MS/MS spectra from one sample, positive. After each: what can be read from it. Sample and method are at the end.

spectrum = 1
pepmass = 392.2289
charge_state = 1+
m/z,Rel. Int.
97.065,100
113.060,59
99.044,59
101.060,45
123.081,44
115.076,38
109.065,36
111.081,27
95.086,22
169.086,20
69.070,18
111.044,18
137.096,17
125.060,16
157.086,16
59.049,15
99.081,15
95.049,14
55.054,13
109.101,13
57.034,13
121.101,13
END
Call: C18H34NO8+; most likely C18H30O8 as [M+NH4]+. No structure assigned. RT = 10.4 min.
Candidates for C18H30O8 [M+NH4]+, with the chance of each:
0.07 CC(OCC1CO1)C(OCC1CO1)C(OCC1CO1)C(C)OCC1CO1
0.04 C(OCC(COCC1CO1)C(COCC1CO1)COCC1CO1)C1CO1
0.89 not listed
Peak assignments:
55.054 C4H7+
57.034 C3H5O+
59.049 C3H7O+
69.070 C5H9+
95.049 C6H7O+
95.086 C7H11+
97.065 C6H9O+
99.044 C5H7O2+
99.081 C6H11O+
101.060 C5H9O2+
109.065 C7H9O+
109.101 C8H13+
111.044 C6H7O2+
111.081 C7H11O+
113.060 C6H9O2+
115.076 C6H11O2+
125.060 C7H9O2+
157.086 C8H13O3+
169.086 C9H13O3+

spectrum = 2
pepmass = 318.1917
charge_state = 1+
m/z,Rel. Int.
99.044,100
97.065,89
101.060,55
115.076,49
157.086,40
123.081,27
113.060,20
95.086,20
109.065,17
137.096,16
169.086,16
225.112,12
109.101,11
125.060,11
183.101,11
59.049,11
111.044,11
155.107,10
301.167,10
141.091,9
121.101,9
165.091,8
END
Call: Composition C15H28NO6+; not identified further. RT = 10.4 min.
Peak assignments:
59.049 C3H7O+
95.086 C7H11+
97.065 C6H9O+
99.044 C5H7O2+
101.060 C5H9O2+
109.065 C7H9O+
109.101 C8H13+
111.044 C6H7O2+
113.060 C6H9O2+
115.076 C6H11O2+
125.060 C7H9O2+
141.091 C8H13O2+
155.107 C9H15O2+
157.086 C8H13O3+
165.091 C10H13O2+
169.086 C9H13O3+
183.101 C10H15O3+
225.112 C12H17O4+ (C3H11NO2 lost)

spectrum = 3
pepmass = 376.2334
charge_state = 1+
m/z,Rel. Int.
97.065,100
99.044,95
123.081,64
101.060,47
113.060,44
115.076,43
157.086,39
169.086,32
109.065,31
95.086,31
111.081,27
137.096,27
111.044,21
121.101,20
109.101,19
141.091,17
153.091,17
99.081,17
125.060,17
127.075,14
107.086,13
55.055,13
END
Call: C18H34NO7+; most likely C18H30O7 as [M+NH4]+. No structure assigned. RT = 10.4 min.
Peak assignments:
55.055 C4H7+
95.086 C7H11+
97.065 C6H9O+
99.044 C5H7O2+
99.081 C6H11O+
101.060 C5H9O2+
107.086 C8H11+
109.065 C7H9O+
109.101 C8H13+
111.044 C6H7O2+
111.081 C7H11O+
113.060 C6H9O2+
115.076 C6H11O2+
125.060 C7H9O2+
127.075 C7H11O2+
141.091 C8H13O2+
153.091 C9H13O2+
157.086 C8H13O3+
169.086 C9H13O3+

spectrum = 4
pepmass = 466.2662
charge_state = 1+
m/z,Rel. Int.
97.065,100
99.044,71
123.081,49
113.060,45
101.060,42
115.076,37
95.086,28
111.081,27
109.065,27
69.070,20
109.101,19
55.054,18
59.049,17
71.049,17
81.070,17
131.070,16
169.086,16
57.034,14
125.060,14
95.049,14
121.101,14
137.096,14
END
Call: C21H40NO10+; most likely C21H36O10 as [M+NH4]+. No structure assigned. RT = 10.4 min.
Peak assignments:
55.054 C4H7+
57.034 C3H5O+
59.049 C3H7O+
69.070 C5H9+
71.049 C4H7O+
81.070 C6H9+
95.049 C6H7O+
95.086 C7H11+
97.065 C6H9O+
99.044 C5H7O2+
101.060 C5H9O2+
109.065 C7H9O+
109.101 C8H13+
111.081 C7H11O+
113.060 C6H9O2+
115.076 C6H11O2+
125.060 C7H9O2+
131.070 C6H11O3+
169.086 C9H13O3+

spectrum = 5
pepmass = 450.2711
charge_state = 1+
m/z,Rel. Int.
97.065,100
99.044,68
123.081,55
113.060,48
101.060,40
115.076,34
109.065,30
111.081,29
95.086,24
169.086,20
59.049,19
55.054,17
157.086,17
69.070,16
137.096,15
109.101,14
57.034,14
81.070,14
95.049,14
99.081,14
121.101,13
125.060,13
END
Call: C21H40NO9+; most likely C21H36O9 as [M+NH4]+. No structure assigned. RT = 10.4 min.
Peak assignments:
55.054 C4H7+
57.034 C3H5O+
59.049 C3H7O+
69.070 C5H9+
81.070 C6H9+
95.049 C6H7O+
95.086 C7H11+
97.065 C6H9O+
99.044 C5H7O2+
99.081 C6H11O+
101.060 C5H9O2+
109.065 C7H9O+
109.101 C8H13+
111.081 C7H11O+
113.060 C6H9O2+
115.076 C6H11O2+
125.060 C7H9O2+
157.086 C8H13O3+
169.086 C9H13O3+

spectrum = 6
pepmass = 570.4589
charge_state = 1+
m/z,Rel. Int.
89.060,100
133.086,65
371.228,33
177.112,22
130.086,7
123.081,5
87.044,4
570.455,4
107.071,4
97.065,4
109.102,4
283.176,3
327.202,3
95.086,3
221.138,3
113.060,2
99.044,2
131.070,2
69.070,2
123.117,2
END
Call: C29H64NO9+; most likely C29H60O9 as [M+NH4]+. No structure assigned. Likely class: Organooxygen compounds. RT = 10.4 min.
Candidates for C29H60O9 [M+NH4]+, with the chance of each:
0.26 CCCCCCCCCCCC(C)OCCOCCOCCOCCOCCOCCOCCOCCO
0.14 CCCCCCCCCCCCCOCCOCCOCCOCCOCCOCCOCCOCCO
0.04 CCCCCCCCCCC(CC)OCCOCCOCCOCCOCCOCCOCCOCCO (in silico)
0.03 CCCCCCC(CCCCCC)OCCOCCOCCOCCOCCOCCOCCOCCO (in silico)
0.53 not listed
Peak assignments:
87.044 C4H7O2+
89.060 C4H9O2+
107.071 C4H11O3+
133.086 C6H13O3+
177.112 C8H17O4+
371.228 C16H35O9+
570.455 precursor

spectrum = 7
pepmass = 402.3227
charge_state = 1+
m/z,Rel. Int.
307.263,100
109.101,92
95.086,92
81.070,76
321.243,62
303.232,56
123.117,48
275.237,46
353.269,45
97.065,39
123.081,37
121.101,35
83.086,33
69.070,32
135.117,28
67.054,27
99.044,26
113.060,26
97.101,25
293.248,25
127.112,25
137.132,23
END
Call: C22H44NO5+; most likely C22H40O5 as [M+NH4]+. No structure assigned. RT = 10.5 min.
Peak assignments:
67.054 C5H7+
69.070 C5H9+
81.070 C6H9+
83.086 C6H11+
95.086 C7H11+
97.065 C6H9O+
97.101 C7H13+
99.044 C5H7O2+
109.101 C8H13+
113.060 C6H9O2+
123.117 C9H15+
127.112 C8H15O+
135.117 C10H15+
137.132 C10H17+
275.237 C19H31O+
293.248 C19H33O2+
303.232 C20H31O2+ (C2H13NO3 lost)
307.263 C20H35O2+ (C2H9NO3 lost)
321.243 C20H33O3+ (C2H11NO2 lost)
353.269 C21H37O4+ (CH7NO lost)

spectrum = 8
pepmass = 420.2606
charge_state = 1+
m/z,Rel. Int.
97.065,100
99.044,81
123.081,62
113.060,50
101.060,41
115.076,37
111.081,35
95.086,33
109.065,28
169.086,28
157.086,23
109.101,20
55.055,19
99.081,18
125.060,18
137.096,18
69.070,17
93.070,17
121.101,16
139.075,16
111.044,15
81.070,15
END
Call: C20H38NO8+; most likely C20H34O8 as [M+NH4]+. No structure assigned. RT = 10.5 min.
Peak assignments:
55.055 C4H7+
69.070 C5H9+
81.070 C6H9+
93.070 C7H9+
95.086 C7H11+
97.065 C6H9O+
99.044 C5H7O2+
99.081 C6H11O+
101.060 C5H9O2+
109.065 C7H9O+
109.101 C8H13+
111.044 C6H7O2+
111.081 C7H11O+
113.060 C6H9O2+
115.076 C6H11O2+
125.060 C7H9O2+
139.075 C8H11O2+
157.086 C8H13O3+
169.086 C9H13O3+

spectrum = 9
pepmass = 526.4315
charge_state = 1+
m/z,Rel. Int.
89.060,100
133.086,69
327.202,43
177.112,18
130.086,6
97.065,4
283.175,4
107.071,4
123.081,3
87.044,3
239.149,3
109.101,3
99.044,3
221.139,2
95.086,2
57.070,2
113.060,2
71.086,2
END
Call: C27H60NO8+; most likely C27H56O8 as [M+NH4]+. No structure assigned. Likely class: Organooxygen compounds. RT = 10.5 min.
Candidates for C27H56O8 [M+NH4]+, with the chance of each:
0.19 CCCCCCCCCCCCCOCCOCCOCCOCCOCCOCCOCCO
0.10 CCCCCCCCCCCC(C)OCCOCCOCCOCCOCCOCCOCCO (in silico)
0.71 not listed
Peak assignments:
327.202 C14H31O8+

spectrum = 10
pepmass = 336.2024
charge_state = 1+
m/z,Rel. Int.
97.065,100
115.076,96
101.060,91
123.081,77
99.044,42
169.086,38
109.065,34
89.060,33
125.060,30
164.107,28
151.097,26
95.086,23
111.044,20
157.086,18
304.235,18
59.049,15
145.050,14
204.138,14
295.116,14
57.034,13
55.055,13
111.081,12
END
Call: Composition C15H30NO7+; not identified further. RT = 10.5 min.
Peak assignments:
55.055 C4H7+
57.034 C3H5O+
59.049 C3H7O+
89.060 C4H9O2+
95.086 C7H11+
97.065 C6H9O+
99.044 C5H7O2+
101.060 C5H9O2+
109.065 C7H9O+
111.044 C6H7O2+
111.081 C7H11O+
115.076 C6H11O2+
125.060 C7H9O2+
145.050 C6H9O4+
151.097 C6H15O4+
157.086 C8H13O3+
164.107 C10H14NO+
169.086 C9H13O3+
204.138 C13H18NO+

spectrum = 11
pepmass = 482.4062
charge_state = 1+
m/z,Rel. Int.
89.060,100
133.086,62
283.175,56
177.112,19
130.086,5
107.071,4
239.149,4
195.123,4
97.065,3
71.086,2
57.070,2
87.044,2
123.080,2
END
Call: C25H56NO7+; most likely C25H52O7 as [M+NH4]+. No structure assigned. Likely class: Organooxygen compounds. RT = 10.5 min.
Candidates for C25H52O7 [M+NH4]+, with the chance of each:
0.28 CCCCCCCCCCCCCOCCOCCOCCOCCOCCOCCO
0.06 CCCCCCCCCCCC(C)OCCOCCOCCOCCOCCOCCO (in silico)
0.66 not listed
Peak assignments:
283.175 C12H27O7+

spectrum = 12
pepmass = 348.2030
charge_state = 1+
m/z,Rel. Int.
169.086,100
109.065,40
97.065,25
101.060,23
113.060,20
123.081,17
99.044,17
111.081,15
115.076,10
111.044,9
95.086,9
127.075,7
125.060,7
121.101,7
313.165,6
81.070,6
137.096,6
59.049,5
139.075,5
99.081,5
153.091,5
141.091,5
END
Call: C16H30NO7+; most likely C16H26O7 as [M+NH4]+. No structure assigned. RT = 10.5 min.
Peak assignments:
59.049 C3H7O+
81.070 C6H9+
95.086 C7H11+
97.065 C6H9O+
99.044 C5H7O2+
99.081 C6H11O+
101.060 C5H9O2+
109.065 C7H9O+
111.044 C6H7O2+
111.081 C7H11O+
113.060 C6H9O2+
115.076 C6H11O2+
125.060 C7H9O2+
127.075 C7H11O2+
139.075 C8H11O2+
141.091 C8H13O2+
153.091 C9H13O2+
169.086 C9H13O3+
313.165 C16H25O6+ (H2O + NH3 lost)

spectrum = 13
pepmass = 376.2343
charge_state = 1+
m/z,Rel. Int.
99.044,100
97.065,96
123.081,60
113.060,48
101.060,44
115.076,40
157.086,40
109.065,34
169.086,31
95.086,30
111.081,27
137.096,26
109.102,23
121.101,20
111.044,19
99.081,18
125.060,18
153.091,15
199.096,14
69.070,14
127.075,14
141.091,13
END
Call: C18H34NO7+; most likely C18H30O7 as [M+NH4]+. No structure assigned. RT = 10.5 min.
Peak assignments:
69.070 C5H9+
95.086 C7H11+
97.065 C6H9O+
99.044 C5H7O2+
99.081 C6H11O+
101.060 C5H9O2+
109.065 C7H9O+
109.102 C8H13+
111.044 C6H7O2+
111.081 C7H11O+
113.060 C6H9O2+
115.076 C6H11O2+
125.060 C7H9O2+
127.075 C7H11O2+
141.091 C8H13O2+
153.091 C9H13O2+
157.086 C8H13O3+
169.086 C9H13O3+
199.096 C10H15O4+

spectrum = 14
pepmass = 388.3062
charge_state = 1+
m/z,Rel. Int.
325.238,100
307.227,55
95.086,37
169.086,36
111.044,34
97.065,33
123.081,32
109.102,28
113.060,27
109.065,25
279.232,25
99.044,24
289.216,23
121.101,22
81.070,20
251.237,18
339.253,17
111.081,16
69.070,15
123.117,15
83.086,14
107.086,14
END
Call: Composition C21H42NO5+; not identified further. RT = 10.5 min.
Peak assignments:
69.070 C5H9+
81.070 C6H9+
83.086 C6H11+
95.086 C7H11+
97.065 C6H9O+
99.044 C5H7O2+
107.086 C8H11+
109.065 C7H9O+
109.102 C8H13+
111.044 C6H7O2+
111.081 C7H11O+
113.060 C6H9O2+
123.117 C9H15+
169.086 C9H13O3+
251.237 C17H31O+
279.232 C18H31O2+
289.216 C19H29O2+ (C2H13NO3 lost)
307.227 C19H31O3+ (C2H11NO2 lost)
325.238 C19H33O4+ (C2H9NO lost)
339.253 C20H35O4+ (CH7NO lost)

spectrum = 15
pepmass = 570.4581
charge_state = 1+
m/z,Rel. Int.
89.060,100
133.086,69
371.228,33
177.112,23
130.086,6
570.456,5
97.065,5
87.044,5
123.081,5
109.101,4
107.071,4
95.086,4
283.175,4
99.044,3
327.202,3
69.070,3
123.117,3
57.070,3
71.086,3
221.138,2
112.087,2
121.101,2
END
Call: C29H64NO9+; most likely C29H60O9 as [M+NH4]+. No structure assigned. Likely class: Organooxygen compounds. RT = 10.5 min.
Candidates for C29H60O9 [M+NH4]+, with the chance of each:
0.26 CCCCCCCCCCCC(C)OCCOCCOCCOCCOCCOCCOCCOCCO
0.14 CCCCCCCCCCCCCOCCOCCOCCOCCOCCOCCOCCOCCO
0.04 CCCCCCCCCCC(CC)OCCOCCOCCOCCOCCOCCOCCOCCO (in silico)
0.03 CCCCCCC(CCCCCC)OCCOCCOCCOCCOCCOCCOCCOCCO (in silico)
0.53 not listed
Peak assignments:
87.044 C4H7O2+
89.060 C4H9O2+
97.065 C6H9O+
107.071 C4H11O3+
109.101 C8H13+
133.086 C6H13O3+
177.112 C8H17O4+
371.228 C16H35O9+
570.456 precursor

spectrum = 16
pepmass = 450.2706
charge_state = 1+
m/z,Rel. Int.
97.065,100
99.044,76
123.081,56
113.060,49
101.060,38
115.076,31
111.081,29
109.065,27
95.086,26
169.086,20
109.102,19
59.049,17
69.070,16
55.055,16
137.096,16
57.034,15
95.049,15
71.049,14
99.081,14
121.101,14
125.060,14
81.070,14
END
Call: C21H40NO9+; most likely C21H36O9 as [M+NH4]+. No structure assigned. RT = 10.5 min.
Peak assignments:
55.055 C4H7+
57.034 C3H5O+
59.049 C3H7O+
69.070 C5H9+
71.049 C4H7O+
81.070 C6H9+
95.049 C6H7O+
95.086 C7H11+
97.065 C6H9O+
99.044 C5H7O2+
99.081 C6H11O+
101.060 C5H9O2+
109.065 C7H9O+
109.102 C8H13+
111.081 C7H11O+
113.060 C6H9O2+
115.076 C6H11O2+
125.060 C7H9O2+
169.086 C9H13O3+

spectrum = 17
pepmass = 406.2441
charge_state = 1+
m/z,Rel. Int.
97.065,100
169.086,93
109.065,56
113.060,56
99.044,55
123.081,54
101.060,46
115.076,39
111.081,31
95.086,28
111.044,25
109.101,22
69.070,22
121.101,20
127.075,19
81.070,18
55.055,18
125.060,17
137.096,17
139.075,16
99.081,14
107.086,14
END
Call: C19H36NO8+; most likely C19H32O8 as [M+NH4]+. No structure assigned. RT = 10.5 min.
Peak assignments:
55.055 C4H7+
69.070 C5H9+
81.070 C6H9+
95.086 C7H11+
97.065 C6H9O+
99.044 C5H7O2+
99.081 C6H11O+
101.060 C5H9O2+
107.086 C8H11+
109.065 C7H9O+
109.101 C8H13+
111.044 C6H7O2+
111.081 C7H11O+
113.060 C6H9O2+
115.076 C6H11O2+
125.060 C7H9O2+
127.075 C7H11O2+
139.075 C8H11O2+
169.086 C9H13O3+

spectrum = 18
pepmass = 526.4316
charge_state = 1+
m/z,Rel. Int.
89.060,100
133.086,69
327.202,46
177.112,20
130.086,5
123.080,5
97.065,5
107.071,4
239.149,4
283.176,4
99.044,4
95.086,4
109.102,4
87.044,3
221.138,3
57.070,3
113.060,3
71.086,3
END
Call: C27H60NO8+; most likely C27H56O8 as [M+NH4]+. No structure assigned. Likely class: Organooxygen compounds. RT = 10.6 min.
Candidates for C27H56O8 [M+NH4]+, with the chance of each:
0.19 CCCCCCCCCCCCCOCCOCCOCCOCCOCCOCCOCCO
0.10 CCCCCCCCCCCC(C)OCCOCCOCCOCCOCCOCCOCCO (in silico)
0.71 not listed
Peak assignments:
97.065 C6H9O+
327.202 C14H31O8+

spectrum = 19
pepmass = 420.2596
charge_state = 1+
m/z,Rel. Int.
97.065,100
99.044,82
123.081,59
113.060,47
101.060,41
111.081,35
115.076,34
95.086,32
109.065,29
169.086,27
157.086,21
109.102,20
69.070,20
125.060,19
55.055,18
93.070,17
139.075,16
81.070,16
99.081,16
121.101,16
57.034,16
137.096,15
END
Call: C20H38NO8+; most likely C20H34O8 as [M+NH4]+. No structure assigned. RT = 10.6 min.
Peak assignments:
55.055 C4H7+
57.034 C3H5O+
69.070 C5H9+
81.070 C6H9+
93.070 C7H9+
95.086 C7H11+
97.065 C6H9O+
99.044 C5H7O2+
99.081 C6H11O+
101.060 C5H9O2+
109.065 C7H9O+
109.102 C8H13+
111.081 C7H11O+
113.060 C6H9O2+
115.076 C6H11O2+
125.060 C7H9O2+
139.075 C8H11O2+
157.086 C8H13O3+
169.086 C9H13O3+

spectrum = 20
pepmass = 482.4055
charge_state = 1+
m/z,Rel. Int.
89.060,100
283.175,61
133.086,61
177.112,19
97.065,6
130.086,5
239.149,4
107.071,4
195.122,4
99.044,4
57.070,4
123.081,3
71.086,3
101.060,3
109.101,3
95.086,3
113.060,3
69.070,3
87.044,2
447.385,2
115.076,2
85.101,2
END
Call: C25H56NO7+; most likely C25H52O7 as [M+NH4]+. No structure assigned. Likely class: Organooxygen compounds. RT = 10.6 min.
Candidates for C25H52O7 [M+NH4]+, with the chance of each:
0.28 CCCCCCCCCCCCCOCCOCCOCCOCCOCCOCCO
0.06 CCCCCCCCCCCC(C)OCCOCCOCCOCCOCCOCCO (in silico)
0.66 not listed
Peak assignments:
97.065 C6H9O+
107.071 C4H11O3+
239.149 C10H23O6+
283.175 C12H27O7+

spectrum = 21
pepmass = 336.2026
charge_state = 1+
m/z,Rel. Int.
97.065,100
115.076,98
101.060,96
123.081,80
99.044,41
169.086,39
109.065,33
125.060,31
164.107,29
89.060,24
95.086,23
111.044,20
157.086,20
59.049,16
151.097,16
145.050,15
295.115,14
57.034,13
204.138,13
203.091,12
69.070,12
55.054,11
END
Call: Composition C15H30NO7+; not identified further. RT = 10.6 min.
Peak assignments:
55.054 C4H7+
57.034 C3H5O+
59.049 C3H7O+
69.070 C5H9+
89.060 C4H9O2+
95.086 C7H11+
97.065 C6H9O+
99.044 C5H7O2+
101.060 C5H9O2+
109.065 C7H9O+
111.044 C6H7O2+
115.076 C6H11O2+
125.060 C7H9O2+
145.050 C6H9O4+
151.097 C6H15O4+
157.086 C8H13O3+
164.107 C10H14NO+
169.086 C9H13O3+
203.091 C9H15O5+
204.138 C13H18NO+

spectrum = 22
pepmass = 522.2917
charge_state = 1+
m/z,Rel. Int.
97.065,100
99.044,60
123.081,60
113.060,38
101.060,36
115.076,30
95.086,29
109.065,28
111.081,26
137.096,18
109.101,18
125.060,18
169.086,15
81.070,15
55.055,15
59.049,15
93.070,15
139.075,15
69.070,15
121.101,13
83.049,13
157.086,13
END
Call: Ion C24H44NO11+; neutral C24H40O11, RDBE 5; structure open. RT = 10.6 min.
Peak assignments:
55.055 C4H7+
59.049 C3H7O+
69.070 C5H9+
81.070 C6H9+
83.049 C5H7O+
93.070 C7H9+
95.086 C7H11+
97.065 C6H9O+
99.044 C5H7O2+
101.060 C5H9O2+
109.065 C7H9O+
109.101 C8H13+
111.081 C7H11O+
113.060 C6H9O2+
115.076 C6H11O2+
125.060 C7H9O2+
139.075 C8H11O2+
157.086 C8H13O3+
169.086 C9H13O3+

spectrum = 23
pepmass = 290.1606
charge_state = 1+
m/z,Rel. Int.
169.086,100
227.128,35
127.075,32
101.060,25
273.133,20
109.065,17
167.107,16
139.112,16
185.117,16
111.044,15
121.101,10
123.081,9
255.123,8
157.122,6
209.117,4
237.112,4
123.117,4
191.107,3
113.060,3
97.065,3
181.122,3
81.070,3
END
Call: Composition C13H24NO6+; not identified further. RT = 10.6 min.
Peak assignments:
101.060 C5H9O2+
109.065 C7H9O+
111.044 C6H7O2+
127.075 C7H11O2+
139.112 C9H15O+
157.122 C9H17O2+
167.107 C10H15O2+
169.086 C9H13O3+
185.117 C10H17O3+
209.117 C12H17O3+ (CH7NO3 lost)
227.128 C12H19O4+ (CH5NO2 lost)
237.112 C13H17O4+ (2 H2O + NH3 lost)
255.123 C13H19O5+ (H2O + NH3 lost)
273.133 C13H21O6+ (NH3 lost)

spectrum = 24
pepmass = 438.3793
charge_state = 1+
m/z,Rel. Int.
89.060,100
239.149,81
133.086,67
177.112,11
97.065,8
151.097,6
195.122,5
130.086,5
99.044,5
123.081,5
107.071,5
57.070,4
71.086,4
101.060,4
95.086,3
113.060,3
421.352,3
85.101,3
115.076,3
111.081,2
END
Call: C23H52NO6+; most likely C23H48O6 as [M+NH4]+. No structure assigned. Likely class: Organooxygen compounds. RT = 10.6 min.
Candidates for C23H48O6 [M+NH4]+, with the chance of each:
0.22 2-[2-[2-[2-(2-tridecoxyethoxy)ethoxy]ethoxy]ethoxy]ethanol, CCCCCCCCCCCCCOCCOCCOCCOCCOCCO
0.05 CCCCCCCCCCCC(C)OCCOCCOCCOCCOCCO (in silico)
0.73 not listed
Peak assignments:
57.070 C4H9+
71.086 C5H11+
97.065 C6H9O+
99.044 C5H7O2+
107.071 C4H11O3+
151.097 C6H15O4+
195.122 C8H19O5+
239.149 C10H23O6+

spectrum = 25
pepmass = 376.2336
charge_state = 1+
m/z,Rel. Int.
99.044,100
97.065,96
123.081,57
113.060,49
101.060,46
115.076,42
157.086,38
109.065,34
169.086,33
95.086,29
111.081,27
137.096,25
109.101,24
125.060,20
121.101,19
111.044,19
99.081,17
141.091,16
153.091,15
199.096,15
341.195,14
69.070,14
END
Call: C18H34NO7+; most likely C18H30O7 as [M+NH4]+. No structure assigned. RT = 10.6 min.
Peak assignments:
69.070 C5H9+
95.086 C7H11+
97.065 C6H9O+
99.044 C5H7O2+
99.081 C6H11O+
101.060 C5H9O2+
109.065 C7H9O+
109.101 C8H13+
111.044 C6H7O2+
111.081 C7H11O+
113.060 C6H9O2+
115.076 C6H11O2+
125.060 C7H9O2+
141.091 C8H13O2+
153.091 C9H13O2+
157.086 C8H13O3+
169.086 C9H13O3+
199.096 C10H15O4+
341.195 C18H29O6+ (H2O + NH3 lost)

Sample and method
Listed for the study as a whole: environmental samples, Synechococcus
Instrument: Q Exactive
Sample: method: positive mode, Q Exactive, MS2 DDA; material: marine DOM extract only
Study: DOM LCMS Interlab Ring Trial - Lab 2
Keywords: Interlab DOM LCMS ring trial
